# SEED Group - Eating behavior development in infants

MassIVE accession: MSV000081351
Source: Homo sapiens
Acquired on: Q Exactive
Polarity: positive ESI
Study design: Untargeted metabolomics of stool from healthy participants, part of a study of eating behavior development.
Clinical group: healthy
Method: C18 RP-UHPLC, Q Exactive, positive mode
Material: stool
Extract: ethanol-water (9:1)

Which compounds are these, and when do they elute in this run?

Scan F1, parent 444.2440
#1 89.0598[999] "C4H9O2+"
#2 145.0496[646] "C6H9O4+"
#3 133.0859[586]
#4 101.0597[390] "C5H9O2+"
#5 99.0441[178] "C5H7O2+"
#6 233.1021[160] "C10H17O6+"
#7 73.0287[158] "C3H5O2+"
#8 177.1122[152] "C8H17O4+"
#9 117.0546[148] "C5H9O3+"
#10 189.0757[122] "C8H13O5+"
#11 145.0859[93] "C7H13O3+"
#12 327.2010[79] "C14H31O8+"
#13 87.0441[78] "C4H7O2+"
#14 277.1279[71]
#15 371.2280[61] "C16H35O9+ (loss of C2H3NO2)"
#16 283.1747[60] "C12H27O7+"
#17 409.2068[55] "C18H33O10+ (loss of H2O + NH3)"
#18 72.0810[50]
#19 341.0907[43]
#20 101.0233[40]
#21 70.0655[32]
#22 86.0965[31]
ID: Ion C18H38NO11+, likely [M+NH4]+ of C18H34O11; structure open. Eluted at 2.81 min.
Possible structures for C18H34O11 [M+NH4]+ (probability): O=C(O)CCC(=O)OCCOCCOCCOCCOCCOCCOCCO (in silico) 0.15; not listed 0.85

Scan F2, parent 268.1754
#1 89.0597[999] "C4H9O2+"
#2 87.0441[831] "C4H7O2+"
#3 131.0703[749] "C6H11O3+"
#4 120.0808[561]
#5 110.0713[495]
#6 183.0778[481]
#7 133.0860[372]
#8 175.0967[293] "C8H15O4+ (loss of C3H11NO2)"
#9 70.0654[242]
#10 251.1495[219] "C11H23O6+ (loss of NH3)"
#11 86.0965[218]
#12 177.1147[197] "C11H15NO+•"
#13 268.1719[179]
#14 84.0809[141]
#15 103.0754[136] "C5H11O2+"
#16 244.9357[110]
#17 165.1127[107] "C7H17O4+"
#18 103.0389[97] "C4H7O3+"
#19 59.0495[96] "C3H7O+"
#20 223.1569[95]
#21 161.0650[89]
#22 177.1010[85]
ID: The ion is C11H26NO6+. Eluted at 2.19 min.

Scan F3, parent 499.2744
#1 89.0598[999] "C4H9O2+"
#2 133.0860[455]
#3 87.0442[407] "C4H7O2+"
#4 99.0441[383] "C5H7O2+"
#5 111.0441[237] "C6H7O2+"
#6 155.0703[190] "C8H11O3+"
#7 249.1171[175]
#8 69.0338[165] "C4H5O+"
#9 83.0493[112] "C5H7O+"
#10 125.0598[102] "C7H9O2+"
#11 177.1123[63] "C8H17O4+"
#12 131.0704[59] "C6H11O3+"
#13 73.0287[59] "C3H5O2+"
#14 173.0809[47] "C8H13O4+"
#15 137.0598[47] "C8H9O2+"
#16 129.0546[41] "C6H9O3+"
#17 95.0491[40]
#18 151.0965[39]
#19 199.0966[33]
#20 261.1334[32]
#21 175.0967[32]
#22 107.0702[31]
ID: Ion C22H43O12+, likely [M+H]+ of C22H42O12; structure open. Eluted at 2.71 min.
Possible structures for C22H42O12 [M+H]+ (probability): OCCOCCOCCOCCOC1COC2C(OCCOCCOCCOCCO)COC12 0.43; O=C(CCCCC(=O)OCCOCCOCCOCCO)OCCOCCOCCOCCO 0.11; not listed 0.46

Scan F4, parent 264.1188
#1 132.0767[999] "C4H10N3O2+"
#2 246.1334[515]
#3 264.1186[482] "C9H18N3O6+ precursor"
#4 200.1280[478]
#5 228.1229[352]
#6 86.0965[173] "C5H12N+"
#7 122.0712[167] "C6H8N3+"
#8 218.1387[125]
#9 84.0808[122] "C5H10N+"
#10 90.0549[111] "C3H8NO2+"
#11 182.1175[91]
#12 212.1280[56]
#13 72.0810[53] "C4H10N+"
#14 163.0278[50]
#15 164.1069[49]
#16 131.0576[47]
#17 209.1284[46]
#18 174.9915[45]
#19 210.1124[41]
#20 229.1546[39]
#21 114.0913[39]
#22 144.0477[37]
ID: The ion is C9H18N3O6+. Another ion of the same compound would help confirm this. Eluted at 0.34 min.

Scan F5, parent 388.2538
#1 89.0598[999] "C4H9O2+"
#2 133.0859[681]
#3 142.1228[239]
#4 86.0965[200]
#5 371.2277[184] "C16H35O9+ (loss of NH3)"
#6 177.1123[177] "C8H17O4+"
#7 70.0654[160]
#8 87.0442[156] "C4H7O2+"
#9 72.0810[115]
#10 370.8820[101]
#11 156.1386[94] "C9H18NO+"
#12 203.0222[87]
#13 203.1028[75]
#14 353.1815[67]
#15 69.0339[62] "C4H5O+"
#16 346.9018[59]
#17 116.0707[58]
#18 129.1023[54]
#19 288.2030[52]
#20 352.8710[51]
#21 364.9114[51]
#22 84.0809[51]
ID: The ion is C16H38NO9+. Eluted at 1.01 min.

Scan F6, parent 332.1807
#1 86.0965[999] "C5H12N+"
#2 185.1648[585] "C10H21N2O+"
#3 72.0811[496] "C4H10N+"
#4 187.1077[279] "C8H15N2O3+"
#5 213.1598[193] "C11H21N2O2+"
#6 233.0339[97]
#7 215.1390[92] "C10H19N2O3+"
#8 174.9914[87]
#9 149.0598[83] "C9H9O2+"
#10 193.0020[83]
#11 197.1284[60] "C10H17N2O2+"
#12 90.0550[54] "C3H8NO2+"
#13 186.1234[48] "C8H16N3O2+"
#14 215.1039[46]
#15 201.1230[46] "C9H17N2O3+"
#16 129.1022[45] "C6H13N2O+"
#17 127.0865[45] "C6H11N2O+"
#18 199.1806[45] "C11H23N2O+"
#19 175.0282[37]
#20 120.0654[37]
#21 60.0448[35]
#22 309.0677[35]
ID: Ion C14H26N3O6+, likely [M+H]+ of C14H25N3O6; structure open. Eluted at 0.64 min.

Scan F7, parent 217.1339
#1 217.1336[999] "C13H17N2O+ precursor"
#2 121.0648[830] "C8H9O+ (loss of C5H8N2)"
#3 97.0760[823] "C5H9N2+"
#4 128.0706[160]
#5 82.0652[128] "C5H8N+"
#6 84.9598[100]
#7 191.9413[71]
#8 128.1069[71] "C7H14NO+ (loss of C6H3N)"
#9 174.1126[60]
#10 72.0810[51] "C4H10N+"
#11 194.9434[47]
#12 85.0649[37] "C5H9O+"
#13 93.0699[37] "C7H9+"
#14 84.0809[36] "C5H10N+"
#15 100.0757[35] "C5H10NO+"
#16 200.9466[33]
#17 142.0861[27]
#18 122.0681[27]
ID: The ion is C13H17N2O+. Eluted at 2.00 min.

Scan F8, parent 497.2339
#1 258.1334[999] "C12H20NO5+"
#2 276.1437[278] "C12H22NO6+"
#3 138.0549[273] "C7H8NO2+"
#4 210.1125[269] "C11H16NO3+"
#5 212.1280[133] "C11H18NO3+"
#6 204.0866[108] "C8H14NO5+"
#7 164.1070[95] "C10H14NO+"
#8 126.0549[93] "C6H8NO2+"
#9 230.1386[88] "C11H20NO4+"
#10 143.0577[87]
#11 168.0656[86] "C8H10NO3+"
#12 186.0761[74] "C8H12NO4+"
#13 86.0965[61] "C5H12N+"
#14 259.1368[53]
#15 144.0657[51] "C6H10NO3+"
#16 132.1019[45] "C6H14NO2+"
#17 168.1018[44] "C9H14NO2+"
ID: Ion C20H37N2O12+, likely [M+H]+ of C20H36N2O12; structure open. Eluted at 0.45 min.

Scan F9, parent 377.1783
#1 377.1770[999] "C15H30NaO9+ precursor"
#2 305.1565[442] "C12H26NaO7+ (loss of C3H4O2)"
#3 319.1361[304] "C12H24NaO8+ (loss of C3H6O)"
#4 261.1307[62] "C10H22NaO6+"
#5 86.0979[34]
#6 70.0667[34]
#7 121.0649[32] "C8H9O+"
#8 243.0883[29]
#9 306.1590[27]
#10 195.1128[22]
#11 320.1396[21]
#12 116.0722[21]
#13 227.1996[17]
#14 120.0810[16]
#15 317.0736[15]
ID: Ion C15H30NaO9+, likely [M+Na]+ of C15H30O9; structure open. Eluted at 2.53 min.
Possible structures for C15H30O9 [M+Na]+ (probability): O=C(O)CCOCCOCCOCCOCCOCCOCCO 0.13; not listed 0.87

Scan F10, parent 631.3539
#1 89.0598[999] "C4H9O2+"
#2 133.0860[500]
#3 315.1559[454]
#4 87.0441[335] "C4H7O2+"
#5 99.0441[300] "C5H7O2+"
#6 315.6580[192]
#7 155.0703[143] "C8H11O3+"
#8 111.0441[140] "C6H7O2+"
#9 69.0338[122] "C4H5O+"
#10 177.1123[93] "C8H17O4+"
#11 83.0493[74] "C5H7O+"
#12 125.0598[73] "C7H9O2+"
#13 335.1537[69]
#14 173.0810[54] "C8H13O4+"
#15 73.0287[52] "C3H5O2+"
#16 316.1589[49]
#17 131.0703[49] "C6H11O3+"
#18 95.0491[38]
#19 129.0547[38]
#20 137.0597[38]
#21 335.6550[34]
#22 293.1432[34]
ID: The ion is C28H55O15+. Eluted at 3.03 min.

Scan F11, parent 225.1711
#1 166.1226[999] "C10H16NO+ (loss of CH5N3)"
#2 225.1720[741] "C11H21N4O+ precursor"
#3 114.1025[734] "C5H12N3+"
#4 163.1229[710] "C10H15N2+ (loss of CH6N2O)"
#5 208.1446[508] "C11H18N3O+ (loss of NH3)"
#6 139.1228[352] "C8H15N2+ (loss of C3H6N2O)"
#7 146.9964[223]
#8 124.0757[210] "C7H10NO+"
#9 184.9690[159]
#10 72.0810[157] "C4H10N+"
#11 165.1387[148] "C10H17N2+ (loss of CH4N2O)"
#12 85.0285[142]
#13 128.9859[136]
#14 56.9652[132]
#15 189.0432[95]
#16 87.0441[94]
#17 107.0855[89] "C8H11+"
#18 183.1494[76] "C10H19N2O+ (loss of CH2N2)"
#19 97.0758[72] "C5H9N2+"
#20 115.1060[70]
#21 156.1060[67]
#22 203.0592[65]
ID: Ion C11H21N4O+, likely [M+H]+ of C11H20N4O; structure open. Eluted at 1.74 min.

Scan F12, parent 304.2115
#1 85.0285[999] "C4H5O2+"
#2 304.2112[630] "C15H30NO5+ precursor"
#3 89.0598[281] "C4H9O2+"
#4 60.0812[138] "C3H10N+"
#5 145.0495[123] "C6H9O4+"
#6 133.0859[98]
#7 86.0966[79] "C5H12N+"
#8 125.0961[74] "C8H13O+"
#9 73.0286[69] "C3H5O2+"
#10 84.0445[52] "C4H6NO+"
#11 227.1280[51] "C12H19O4+ (loss of C3H11NO)"
#12 103.0389[50] "C4H7O3+"
#13 120.0808[48] "C8H10N+"
#14 245.1386[46] "C12H21O5+ (loss of C3H9N)"
#15 70.0654[44] "C4H8N+"
#16 144.1016[44] "C7H14NO2+"
#17 87.0441[42] "C4H7O2+"
#18 158.1178[42] "C8H16NO2+"
#19 69.0338[41] "C4H5O+"
#20 97.1012[40]
#21 72.0810[34]
#22 99.0440[31]
ID: CAR 8:0;O, C15H29NO5, [M+H]+; acylcarnitine by its class-specific fragments. Eluted at 3.01 min.

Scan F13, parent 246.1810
#1 246.1819[999] "C11H24N3O3+ precursor"
#2 229.1546[400] "C11H21N2O3+ (loss of NH3)"
#3 112.1121[224] "C7H14N+"
#4 84.0809[202] "C5H10N+"
#5 72.0810[180] "C4H10N+"
#6 172.0968[155] "C8H14NO3+ (loss of C3H10N2)"
#7 146.1652[130] "C7H20N3+"
#8 129.1385[124] "C7H17N2+"
#9 140.0706[122]
#10 158.0813[118] "C7H12NO3+ (loss of C4H12N2)"
#11 188.0713[111]
#12 201.1023[109]
#13 86.0965[105] "C5H12N+"
#14 127.0866[100] "C6H11N2O+"
#15 187.0576[97]
#16 154.0864[96] "C8H12NO2+ (loss of C3H12N2O)"
#17 56.9652[96]
#18 121.0648[95] "C8H9O+"
#19 58.0656[91] "C3H8N+"
#20 84.9598[85]
#21 128.1069[79] "C7H14NO+"
#22 201.0066[77]
ID: Ion C11H24N3O3+, likely [M+H]+ of C11H23N3O3; structure open. Eluted at 0.89 min.
Possible structures for C11H23N3O3 [M+H]+ (probability): N8-succinylspermidine, NCCCNCCCCNC(=O)CCC(=O)O 0.21; not listed 0.79

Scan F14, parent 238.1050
#1 238.1052[999] "C10H17NNaO4+ precursor"
#2 121.0648[665] "C8H9O+"
#3 87.0441[519] "C4H7O2+"
#4 111.0917[436]
#5 89.0597[302] "C4H9O2+"
#6 86.0965[246] "C5H12N+"
#7 133.0860[119]
#8 128.1070[111] "C7H14NO+"
#9 220.0968[95]
#10 169.0280[51]
#11 189.0436[50]
#12 178.0332[49]
#13 72.0447[49] "C3H6NO+"
#14 88.0475[48]
#15 69.0702[43] "C5H9+"
#16 56.9652[38]
#17 84.0808[36] "C5H10N+"
#18 207.0542[26]
#19 84.9596[25]
#20 120.0809[25]
#21 160.0220[23]
#22 70.0655[22]
ID: The ion is C10H17NNaO4+. Another ion of the same compound would help confirm this. Eluted at 1.80 min.

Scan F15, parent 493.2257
#1 493.2227[999] "C20H38NaO12+ precursor"
#2 393.2097[132] "C16H34NaO9+"
#3 375.1996[20] "C16H32NaO8+"
#4 394.2135[13]
#5 313.1384[8]
#6 89.0597[7] "C4H9O2+"
#7 86.0962[7]
ID: Ion C20H38NaO12+, likely [M+Na]+ of C20H38O12; structure open. Another ion of the same compound would help confirm this. Eluted at 2.92 min.

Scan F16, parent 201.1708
#1 142.1227[999] "C8H16NO+ (loss of CH5N3)"
#2 114.1026[929] "C5H12N3+ (loss of C4H9NO)"
#3 201.1710[688] "C9H21N4O+ precursor"
#4 84.9598[239]
#5 72.0810[216] "C4H10N+"
#6 60.0560[135]
#7 156.1384[135]
#8 129.0203[130]
#9 161.0123[114]
#10 86.0965[114] "C5H12N+"
#11 56.9652[100]
#12 179.0226[97]
#13 70.0654[82] "C4H8N+"
#14 121.0649[80]
#15 97.0761[70] "C5H9N2+"
#16 120.0571[69]
#17 184.1304[69]
#18 115.0229[67]
#19 166.1342[66] "C9H16N3+ (loss of H2O + NH3)"
#20 184.1478[52]
#21 161.9580[48]
#22 193.0174[47]
ID: Ion C9H21N4O+, likely [M+H]+ of C9H20N4O; structure open. Eluted at 0.96 min.

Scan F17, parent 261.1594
#1 261.1595[999] "C15H21N2O2+ precursor"
#2 121.0648[739] "C8H9O+"
#3 243.1491[613] "C15H19N2O+ (loss of H2O)"
#4 123.0917[329] "C7H11N2+"
#5 141.1022[291] "C7H13N2O+"
#6 86.0966[87] "C5H12N+"
#7 86.0601[75] "C4H8NO+"
#8 232.0490[66]
#9 70.0654[61] "C4H8N+"
#10 120.0809[56] "C8H10N+"
#11 84.0810[55] "C5H10N+"
#12 129.1021[46] "C6H13N2O+"
#13 136.0756[43] "C8H10NO+"
#14 93.0700[42] "C7H9+"
#15 72.0811[40] "C4H10N+"
#16 244.1521[38]
#17 122.0682[31]
#18 84.9598[29]
#19 116.0706[27]
#20 210.0366[25]
#21 130.0862[25]
#22 85.0285[23]
ID: The ion is C15H21N2O2+. Eluted at 2.50 min.

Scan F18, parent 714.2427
#1 714.2430[999] "C26H45NNaO20+ precursor"
#2 388.1216[705] "C14H23NNaO10+"
#3 568.1852[648] "C20H35NNaO16+"
#4 406.1332[377]
#5 203.0526[300] "C6H12NaO6+"
#6 138.0550[193] "C7H8NO2+"
#7 208.0583[170] "C8H11NNaO4+"
#8 226.0711[170] "C10H12NO5+"
#9 204.0865[81] "C8H14NO5+"
#10 286.0774[81] "C8H16NO10+"
#11 550.1750[75] "C20H33NNaO15+"
#12 185.0424[65] "C6H10NaO5+"
#13 186.0763[53] "C8H12NO4+"
#14 349.1106[35] "C12H22NaO10+"
#15 389.1255[34]
#16 75.0444[34] "C3H7O2+"
#17 569.1924[33] "C19H37O19+"
#18 168.0655[32] "C8H10NO3+"
#19 126.0551[31] "C6H8NO2+"
#20 534.1779[31] "C20H33NNaO14+"
#21 366.1377[23]
#22 86.0967[22]
ID: Ion C26H45NNaO20+, likely [M+Na]+ of C26H45NO20; structure open. Eluted at 0.32 min.
Possible structures for C26H45NO20 [M+Na]+ (probability): beta-Galp-(1->4)-[alpha-Fucp-(1->3)]-GlcpNAc-(1->3)-Galp, CC(=O)NC1C(OC2C(O)C(O)OC(CO)C2O)OC(CO)C(OC2OC(CO)C(O)C(O)C2O)C1OC1OC(C)C(O)C(O)C1O 0.06; alpha-Fucp-(1->2)-Galp-(1->3)-GlcpNAc-(1->3)-Galp, CC(=O)NC1C(OC2C(O)C(O)OC(CO)C2O)OC(CO)C(O)C1OC1OC(CO)C(O)C(O)C1OC1OC(C)C(O)C(O)C1O 0.04; not listed 0.90

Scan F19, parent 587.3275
#1 89.0597[999] "C4H9O2+"
#2 133.0859[487]
#3 87.0441[341] "C4H7O2+"
#4 99.0441[337] "C5H7O2+"
#5 111.0441[176] "C6H7O2+"
#6 155.0703[172] "C8H11O3+"
#7 69.0338[142] "C4H5O+"
#8 83.0493[88] "C5H7O+"
#9 125.0597[84] "C7H9O2+"
#10 177.1122[82] "C8H17O4+"
#11 73.0287[55] "C3H5O2+"
#12 131.0703[51] "C6H11O3+"
#13 173.0809[44] "C8H13O4+"
#14 95.0491[43] "C6H7O+"
#15 137.0597[43] "C8H9O2+"
#16 129.0546[42] "C6H9O3+"
#17 199.0965[33]
#18 73.0651[31]
ID: The ion is C26H51O14+. Eluted at 2.91 min.

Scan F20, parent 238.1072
#1 120.0808[999] "C8H10N+"
#2 192.1019[361] "C11H14NO2+ (loss of CH2O2)"
#3 165.1388[155]
#4 89.0598[125]
#5 191.1545[111]
#6 166.0865[79] "C9H12NO2+ (loss of C3H4O2)"
#7 110.0965[63]
#8 133.0859[43]
#9 73.0651[32]
ID: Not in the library, but it fragments like a known compound (C=CC(=O)NC(Cc1ccccc1)C(=O)O) offset by +18.0106 = +H2O. Ion formula C12H16NO4+. The link is tentative. Eluted at 2.83 min.

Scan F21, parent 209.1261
#1 121.0648[999] "C8H9O+ (loss of CH9N2NaO)"
#2 209.1259[267] "C9H18N2NaO2+ precursor"
#3 122.0681[142]
#4 88.0757[39]
ID: Best structure, with high confidence: N-(5-acetamidopentyl)acetamide, CC(=O)NCCCCCNC(C)=O (C9H18N2O2, [M+Na]+). Likely class: Carboxylic acids and derivatives. Another ion of the same compound would help confirm this. Eluted at 0.62 min.

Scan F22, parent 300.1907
#1 116.0707[999] "C5H10NO2+"
#2 156.1385[556] "C9H18NO+"
#3 89.0598[513]
#4 86.0966[407] "C5H12N+"
#5 157.1333[394] "C8H17N2O+"
#6 133.0860[282]
#7 283.1747[214]
#8 70.0655[199] "C4H8N+"
#9 185.1287[106] "C9H17N2O2+"
#10 177.1126[85]
#11 248.9401[71]
#12 204.9334[38]
#13 272.0799[33]
ID: Ion C14H26N3O4+, likely [M+H]+ of C14H25N3O4; structure open. Eluted at 1.97 min.
Possible structures for C14H25N3O4 [M+H]+ (probability): Ala-Ile-Pro, CCC(C)C(NC(=O)C(C)N)C(=O)N1CCCC1C(=O)O 0.07; Leu-Ala-Pro, CC(C)CC(N)C(=O)NC(C)C(=O)N1CCCC1C(=O)O 0.07; Ala-Leu-Pro, CC(C)CC(NC(=O)C(C)N)C(=O)N1CCCC1C(=O)O 0.03; Ile-Ala-Pro, CCC(C)C(N)C(=O)NC(C)C(=O)N1CCCC1C(=O)O 0.03; not listed 0.80

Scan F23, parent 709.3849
#1 89.0598[999] "C4H9O2+"
#2 133.0860[602]
#3 177.1123[156] "C8H17O4+"
#4 87.0442[107] "C4H7O2+"
#5 131.0702[38]
ID: The ion is C30H61O18+. Eluted at 2.80 min.

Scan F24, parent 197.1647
#1 124.0758[999] "C7H10NO+ (loss of C4H11N)"
#2 180.1384[953] "C11H18NO+ (loss of NH3)"
#3 197.1649[740] "C11H21N2O+ precursor"
#4 86.0965[443] "C5H12N+"
#5 84.0809[411] "C5H10N+"
#6 174.9848[117]
#7 96.0808[82] "C6H10N+"
#8 120.0808[81] "C8H10N+ (loss of C3H11NO)"
#9 162.1279[68] "C11H16N+ (loss of H2O + NH3)"
#10 112.0757[50] "C6H10NO+ (loss of C5H11N)"
#11 179.1544[49] "C11H19N2+ (loss of H2O)"
#12 139.0517[42]
#13 181.1418[40]
#14 69.0702[31]
ID: The ion is C11H21N2O+. Eluted at 2.15 min.
